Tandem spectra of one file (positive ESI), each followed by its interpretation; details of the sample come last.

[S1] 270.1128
105.034 1000 "C7H5O+ loss of C9H11NO2" / 270.113 153 "C16H16NO3+ (precursor)" / 210.092 54 "C14H12NO+ loss of C2H4O2" / 95.049 47 "C6H7O+ loss of C10H9NO2" / 91.054 27
Call: Composition C16H16NO3+; not identified further. Confidence 0.99. Retention time: 559 s.

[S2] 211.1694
137.132 1000 "C10H17+ loss of C3H6O2" / 95.086 411 "C7H11+ loss of C6H12O2" / 81.070 411 "C6H9+ loss of C7H14O2" / 179.143 203 "C12H19O+ loss of CH4O" / 161.133 131 "C12H17+ loss of CH6O2" / 135.117 90 "C10H15+ loss of C3H8O2" / 151.148 72 "C11H19+ loss of C2H4O2" / 211.169 70 "C13H23O2+ (precursor)" / 109.101 64 "C8H13+ loss of C5H10O2" / 119.086 46 / 133.101 40 / 79.054 28 / 125.096 27 / 105.070 27 / 93.070 22
Call: Composition C13H23O2+; not identified further. Confidence 0.99. Retention time: 559 s.

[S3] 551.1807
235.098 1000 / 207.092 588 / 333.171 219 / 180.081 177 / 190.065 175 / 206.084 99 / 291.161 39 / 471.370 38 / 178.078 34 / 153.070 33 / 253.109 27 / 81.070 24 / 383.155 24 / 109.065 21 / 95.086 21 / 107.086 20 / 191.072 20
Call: Unassigned. Retention time: 558 s.

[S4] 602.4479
89.060 1000 "C4H9O2+" / 159.138 651 "C9H19O2+" / 103.075 643 "C5H11O2+" / 115.112 372 "C7H15O+" / 145.122 294 "C8H17O2+" / 101.096 275 "C6H13O+" / 117.055 259 "C5H9O3+" / 133.086 241 / 131.107 221 "C7H15O2+" / 147.102 148 "C7H15O3+" / 87.081 141 "C5H11O+" / 203.164 139 "C11H23O3+" / 101.060 120 "C5H9O2+" / 87.044 119 "C4H7O2+" / 117.091 101 "C6H13O2+" / 189.149 100 "C10H21O3+" / 158.118 99 "C8H16NO2+" / 173.154 88 "C10H21O2+" / 83.086 83 "C6H11+" / 191.128 69 "C9H19O4+" / 175.133 64 "C9H19O3+" / 177.112 55 "C8H17O4+"
Call: C29H64NO11+; most likely C29H60O11 as [M+NH4]+. No structure assigned. Confidence 0.93. Retention time: 556 s.

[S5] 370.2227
335.186 1000 "C19H27O5+ loss of H2O + NH3" / 275.164 640 "C17H23O3+ loss of C2H9NO3" / 117.055 611 "C5H9O3+" / 143.107 375 "C8H15O2+" / 97.101 172 "C7H13+" / 257.154 75 "C17H21O2+ loss of C2H11NO4" / 191.107 74 "C12H15O2+ loss of C7H17NO4" / 293.139 67 "C16H21O5+ loss of C3H11NO" / 279.160 55 "C16H23O4+ loss of C3H9NO2" / 83.086 54 "C6H11+" / 251.128 53 "C14H19O4+ loss of C5H13NO2" / 125.096 50 "C8H13O+" / 121.065 47 "C8H9O+" / 177.055 44 "C10H9O3+ loss of C9H23NO3" / 88.076 40 / 98.984 38 / 325.329 38 / 237.075 36 / 151.076 36 / 307.194 36 / 219.138 36 / 245.154 35
Call: C19H32NO6+; most likely C19H28O6 as [M+NH4]+. No structure assigned. Confidence 0.97. Retention time: 558 s.

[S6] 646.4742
89.060 1000 "C4H9O2+" / 159.138 725 "C9H19O2+" / 103.075 642 "C5H11O2+" / 133.086 390 / 115.112 359 "C7H15O+" / 117.055 297 "C5H9O3+" / 101.096 223 "C6H13O+" / 145.122 194 "C8H17O2+" / 131.107 170 "C7H15O2+" / 87.044 141 "C4H7O2+" / 147.102 139 "C7H15O3+" / 203.164 118 "C11H23O3+" / 87.081 109 "C5H11O+" / 117.091 109 "C6H13O2+" / 101.060 108 "C5H9O2+" / 173.154 77 "C10H21O2+" / 191.127 71 "C9H19O4+" / 177.112 64 "C8H17O4+" / 175.133 63 "C9H19O3+" / 189.149 59 "C10H21O3+" / 103.039 54 "C4H7O3+" / 129.091 54 "C7H13O2+"
Call: C31H68NO12+; most likely C31H64O12 as [M+NH4]+. No structure assigned. Confidence 0.96. Retention time: 556 s.

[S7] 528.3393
145.086 1000 "C7H13O3+" / 87.044 320 "C4H7O2+" / 131.070 131 "C6H11O3+" / 117.091 121 "C6H13O2+" / 89.060 111 "C4H9O2+" / 117.055 83 "C5H9O3+" / 133.086 78 / 203.128 47 "C10H19O4+" / 175.133 46 "C9H19O3+" / 327.201 37 / 115.075 29
Call: C24H50NO11+; most likely C24H46O11 as [M+NH4]+. No structure assigned. Confidence 0.95. Retention time: 557 s.
Possible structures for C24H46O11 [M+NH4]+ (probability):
  C=CCOCCOCCOCCOCCOCCOCCOCCOCCOCCC(=O)OCC (13%)
  CCOC(=O)CCOCCOCCOCCOCCOCCOCCOCCOC1CCCCO1 (12%)
  other (75%)

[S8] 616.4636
117.091 1000 "C6H13O2+" / 175.133 443 "C9H19O3+" / 115.076 311 "C6H11O2+" / 233.175 211 "C12H25O4+" / 99.081 91 "C6H11O+" / 101.096 83 "C6H13O+" / 117.055 82 "C5H9O3+" / 89.060 67 "C4H9O2+" / 133.086 53 / 291.217 52 "C15H31O5+" / 157.123 47 "C9H17O2+" / 131.070 45 "C6H11O3+" / 97.065 41 "C6H9O+" / 145.086 41 "C7H13O3+" / 87.044 34 / 159.138 27 / 173.117 24 / 599.439 24 / 349.258 22
Call: [M+NH4]+ of C30H62O11: PPG (10), CC(O)COC(C)COC(C)COC(C)COC(C)COC(C)COC(C)COC(C)COC(C)COC(C)CO, or an isomer much like it. Confidence 0.94. Retention time: 555 s.
Possible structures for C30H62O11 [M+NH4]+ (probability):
  PPG (10), CC(O)COC(C)COC(C)COC(C)COC(C)COC(C)COC(C)COC(C)COC(C)COC(C)CO (48%)
  CC(O)COC(C)COC(C)COC(C)COC(C)COCC(C)OCC(C)OCC(C)OCC(C)OCC(C)O (10%)
  other (42%)

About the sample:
Source given for the study: environmental samples
Mass spectrometer: Q Exactive
Sample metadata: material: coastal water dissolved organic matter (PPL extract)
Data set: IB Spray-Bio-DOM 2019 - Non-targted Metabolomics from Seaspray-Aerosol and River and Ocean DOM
